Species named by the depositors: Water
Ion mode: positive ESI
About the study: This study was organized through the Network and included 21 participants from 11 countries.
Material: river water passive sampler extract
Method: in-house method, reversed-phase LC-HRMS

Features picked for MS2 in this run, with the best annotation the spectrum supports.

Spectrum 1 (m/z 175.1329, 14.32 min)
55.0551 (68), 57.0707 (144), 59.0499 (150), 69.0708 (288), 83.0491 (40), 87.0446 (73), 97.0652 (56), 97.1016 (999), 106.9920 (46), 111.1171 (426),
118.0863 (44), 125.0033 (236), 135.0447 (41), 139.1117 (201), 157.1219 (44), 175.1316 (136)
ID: Ion C9H19O3+, likely [M+H]+ of C9H18O3; structure open. Estimated probability 0.96.
Possible structures for C9H18O3 [M+H]+ (probability): 0.06 Nonanoic acid, 3-hydroxy-, (S)-, CCCCCCC(O)CC(=O)O; 0.05 3-hydroxy-4-methyloctanoic acid, CCCCC(C)C(O)CC(=O)O; 0.89 not listed

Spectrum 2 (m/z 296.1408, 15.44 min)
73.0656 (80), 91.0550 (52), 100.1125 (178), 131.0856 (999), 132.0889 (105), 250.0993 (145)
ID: [M+H]+ of C16H22ClNO2. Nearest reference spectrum Pethoxamid, CCOCCN(C(=O)CCl)C(=C(C)C)c1ccccc1; the fit is partial, so an isomer is as likely.

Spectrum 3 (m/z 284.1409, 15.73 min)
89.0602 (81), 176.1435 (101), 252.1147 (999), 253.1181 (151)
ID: Best structure, with high confidence: Metolachlor, CCc1cccc(C)c1N(C(=O)CCl)C(C)COC (C15H22ClNO2, [M+H]+). Likely class: Benzene and substituted derivatives. Estimated probability 0.96.
Possible structures for C15H22ClNO2 [M+H]+ (probability): 0.96 Metolachlor, CCc1cccc(C)c1N(C(=O)CCl)C(C)COC; 0.04 not listed

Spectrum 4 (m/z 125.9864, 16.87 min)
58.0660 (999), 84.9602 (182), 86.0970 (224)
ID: Unknown.

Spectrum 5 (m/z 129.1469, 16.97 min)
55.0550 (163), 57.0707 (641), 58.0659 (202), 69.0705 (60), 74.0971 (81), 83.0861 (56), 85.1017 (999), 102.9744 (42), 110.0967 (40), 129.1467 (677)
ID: Unassigned.

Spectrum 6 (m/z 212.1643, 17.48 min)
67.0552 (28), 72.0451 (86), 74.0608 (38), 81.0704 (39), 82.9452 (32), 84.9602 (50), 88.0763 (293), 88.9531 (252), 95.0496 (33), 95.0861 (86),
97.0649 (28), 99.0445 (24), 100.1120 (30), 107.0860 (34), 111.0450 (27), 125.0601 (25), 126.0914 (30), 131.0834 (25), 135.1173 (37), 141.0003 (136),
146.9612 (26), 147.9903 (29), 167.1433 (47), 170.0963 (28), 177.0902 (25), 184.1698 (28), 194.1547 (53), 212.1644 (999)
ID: The ion is C12H22NO2+. Estimated probability 1.00.

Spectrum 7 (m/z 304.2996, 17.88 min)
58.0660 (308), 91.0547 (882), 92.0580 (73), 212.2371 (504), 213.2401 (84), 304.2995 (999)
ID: [M]+ of C21H38N: Benzododecinium, CCCCCCCCCCCC[N+](C)(C)Cc1ccccc1, or an isomer much like it. Estimated probability 0.96.
Possible structures for C21H38N [M]+ (probability): 0.96 Benzododecinium, CCCCCCCCCCCC[N+](C)(C)Cc1ccccc1; 0.04 not listed

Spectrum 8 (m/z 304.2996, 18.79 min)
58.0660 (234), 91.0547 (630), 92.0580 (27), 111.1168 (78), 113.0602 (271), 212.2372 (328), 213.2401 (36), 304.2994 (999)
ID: [M]+ of C21H38N: Benzododecinium, CCCCCCCCCCCC[N+](C)(C)Cc1ccccc1, or an isomer much like it. Estimated probability 0.95.
Possible structures for C21H38N [M]+ (probability): 0.48 Benzododecinium, CCCCCCCCCCCC[N+](C)(C)Cc1ccccc1; 0.52 not listed

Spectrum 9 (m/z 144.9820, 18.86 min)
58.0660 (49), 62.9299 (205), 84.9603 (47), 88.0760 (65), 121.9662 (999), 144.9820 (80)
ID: Unassigned.

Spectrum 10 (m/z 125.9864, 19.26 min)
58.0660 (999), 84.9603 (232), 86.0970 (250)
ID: Not annotated.

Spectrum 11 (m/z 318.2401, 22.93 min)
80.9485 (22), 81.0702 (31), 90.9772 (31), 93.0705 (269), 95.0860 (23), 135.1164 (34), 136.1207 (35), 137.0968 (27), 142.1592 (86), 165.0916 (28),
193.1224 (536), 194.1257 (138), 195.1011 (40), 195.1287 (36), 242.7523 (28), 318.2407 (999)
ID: The ion is C18H33NNaO2+. This ion alone may not settle the call. Estimated probability 0.97.

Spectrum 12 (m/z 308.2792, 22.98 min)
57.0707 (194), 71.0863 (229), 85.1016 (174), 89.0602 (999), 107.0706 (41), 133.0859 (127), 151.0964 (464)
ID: Ion C16H38NO4+, likely [M+NH4]+ of C16H34O4; structure open. Estimated probability 0.96.
Possible structures for C16H34O4 [M+NH4]+ (probability): 0.49 2-[2-(2-decoxyethoxy)ethoxy]ethanol, CCCCCCCCCCOCCOCCOCCO; 0.14 2-[2-[2-(8-methylnonoxy)ethoxy]ethoxy]ethanol, CC(C)CCCCCCCOCCOCCOCCO; 0.06 2-[2-[2-(3-methylnonoxy)ethoxy]ethoxy]ethanol, CCCCCCC(C)CCOCCOCCOCCO; 0.04 2-[2-[2-(7-methylnonoxy)ethoxy]ethoxy]ethanol, CCC(C)CCCCCCOCCOCCOCCO; 0.27 not listed

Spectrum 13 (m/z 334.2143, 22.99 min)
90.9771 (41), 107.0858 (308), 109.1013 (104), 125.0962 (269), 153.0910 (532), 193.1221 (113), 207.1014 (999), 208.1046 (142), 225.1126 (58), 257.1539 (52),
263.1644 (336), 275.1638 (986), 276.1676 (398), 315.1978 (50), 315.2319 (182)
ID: The ion is C18H33KNO2+. This ion alone may not settle the call. Estimated probability 0.91.

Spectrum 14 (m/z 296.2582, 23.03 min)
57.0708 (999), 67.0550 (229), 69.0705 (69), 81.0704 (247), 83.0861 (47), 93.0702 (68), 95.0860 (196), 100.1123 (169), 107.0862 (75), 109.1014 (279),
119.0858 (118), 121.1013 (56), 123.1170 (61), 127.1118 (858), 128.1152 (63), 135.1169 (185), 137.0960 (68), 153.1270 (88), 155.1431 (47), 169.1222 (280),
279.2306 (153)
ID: The ion is C18H34NO2+. Estimated probability 0.99.

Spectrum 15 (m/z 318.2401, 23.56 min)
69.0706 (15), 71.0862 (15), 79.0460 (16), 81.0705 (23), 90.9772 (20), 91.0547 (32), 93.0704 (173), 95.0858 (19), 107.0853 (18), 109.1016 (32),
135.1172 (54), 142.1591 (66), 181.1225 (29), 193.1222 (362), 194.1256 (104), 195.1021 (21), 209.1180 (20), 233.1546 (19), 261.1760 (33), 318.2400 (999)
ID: The ion is C18H33NNaO2+. This ion alone may not settle the call. Estimated probability 0.98.

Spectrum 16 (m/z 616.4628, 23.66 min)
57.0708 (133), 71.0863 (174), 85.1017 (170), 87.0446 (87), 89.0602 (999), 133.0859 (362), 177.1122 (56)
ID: Ion C30H66NO11+, likely [M+NH4]+ of C30H62O11; structure open. Estimated probability 0.99.
Possible structures for C30H62O11 [M+NH4]+ (probability): 0.46 CCCCCCCCCCOCCOCCOCCOCCOCCOCCOCCOCCOCCOCCO; 0.54 not listed

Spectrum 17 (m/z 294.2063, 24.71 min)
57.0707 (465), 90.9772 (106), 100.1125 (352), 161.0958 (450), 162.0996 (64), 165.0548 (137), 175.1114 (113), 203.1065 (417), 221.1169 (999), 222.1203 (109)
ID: The ion is C17H28NO3+. Estimated probability 1.00.

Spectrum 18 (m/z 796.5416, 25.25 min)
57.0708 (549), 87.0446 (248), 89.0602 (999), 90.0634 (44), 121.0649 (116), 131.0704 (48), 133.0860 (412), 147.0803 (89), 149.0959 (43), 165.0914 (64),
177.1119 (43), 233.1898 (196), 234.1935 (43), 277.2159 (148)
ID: Ion C40H78NO14+, likely [M+NH4]+ of C40H74O14; structure open. Estimated probability 0.97.
Possible structures for C40H74O14 [M+NH4]+ (probability): 0.48 Triton X-100.13, CC(C)(C)CC(C)(C)c1ccc(OCCOCCOCCOCCOCCOCCOCCOCCOCCOCCOCCOCCOCCO)cc1; 0.15 CCCCCCCCc1ccc(OCCOCCOCCOCCOCCOCCOCCOCCOCCOCCOCCOCCOCCO)cc1; 0.37 not listed

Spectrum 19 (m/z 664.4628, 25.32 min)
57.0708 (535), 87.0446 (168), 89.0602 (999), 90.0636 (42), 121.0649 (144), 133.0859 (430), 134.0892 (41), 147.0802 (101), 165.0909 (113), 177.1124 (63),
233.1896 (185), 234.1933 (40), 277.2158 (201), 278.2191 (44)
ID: Ion C34H66NO11+, likely [M+NH4]+ of C34H62O11; structure open. Estimated probability 0.98.
Possible structures for C34H62O11 [M+NH4]+ (probability): 0.48 Oxtoxynol-10, CC(C)(C)CC(C)(C)c1ccc(OCCOCCOCCOCCOCCOCCOCCOCCOCCOCCO)cc1; 0.10 CCCCCCCCc1ccc(OCCOCCOCCOCCOCCOCCOCCOCCOCCOCCO)cc1; 0.42 not listed

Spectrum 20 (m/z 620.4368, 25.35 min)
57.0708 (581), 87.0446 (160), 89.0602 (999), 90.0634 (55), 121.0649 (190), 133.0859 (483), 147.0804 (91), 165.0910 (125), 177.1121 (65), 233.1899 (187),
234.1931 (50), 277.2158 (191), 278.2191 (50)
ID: Ion C32H62NO10+, likely [M+NH4]+ of C32H58O10; structure open. Estimated probability 0.97.
Possible structures for C32H58O10 [M+NH4]+ (probability): 0.48 Igepal CA, CC(C)(C)CC(C)(C)c1ccc(OCCOCCOCCOCCOCCOCCOCCOCCOCCO)cc1; 0.10 CCCCCCCCc1ccc(OCCOCCOCCOCCOCCOCCOCCOCCOCCO)cc1; 0.42 not listed

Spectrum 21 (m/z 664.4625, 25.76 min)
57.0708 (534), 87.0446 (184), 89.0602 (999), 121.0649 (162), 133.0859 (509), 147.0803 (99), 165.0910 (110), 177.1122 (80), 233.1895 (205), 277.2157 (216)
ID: Ion C34H66NO11+, likely [M+NH4]+ of C34H62O11; structure open. Estimated probability 0.98.
Possible structures for C34H62O11 [M+NH4]+ (probability): 0.48 Oxtoxynol-10, CC(C)(C)CC(C)(C)c1ccc(OCCOCCOCCOCCOCCOCCOCCOCCOCCOCCO)cc1; 0.10 CCCCCCCCc1ccc(OCCOCCOCCOCCOCCOCCOCCOCCOCCOCCO)cc1; 0.42 not listed

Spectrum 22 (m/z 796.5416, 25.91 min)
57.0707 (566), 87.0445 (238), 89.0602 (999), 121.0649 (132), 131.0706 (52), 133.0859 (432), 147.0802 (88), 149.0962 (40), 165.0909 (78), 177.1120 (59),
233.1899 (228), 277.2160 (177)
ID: Ion C40H78NO14+, likely [M+NH4]+ of C40H74O14; structure open. Estimated probability 0.97.
Possible structures for C40H74O14 [M+NH4]+ (probability): 0.48 Triton X-100.13, CC(C)(C)CC(C)(C)c1ccc(OCCOCCOCCOCCOCCOCCOCCOCCOCCOCCOCCOCCOCCO)cc1; 0.15 CCCCCCCCc1ccc(OCCOCCOCCOCCOCCOCCOCCOCCOCCOCCOCCOCCOCCO)cc1; 0.37 not listed
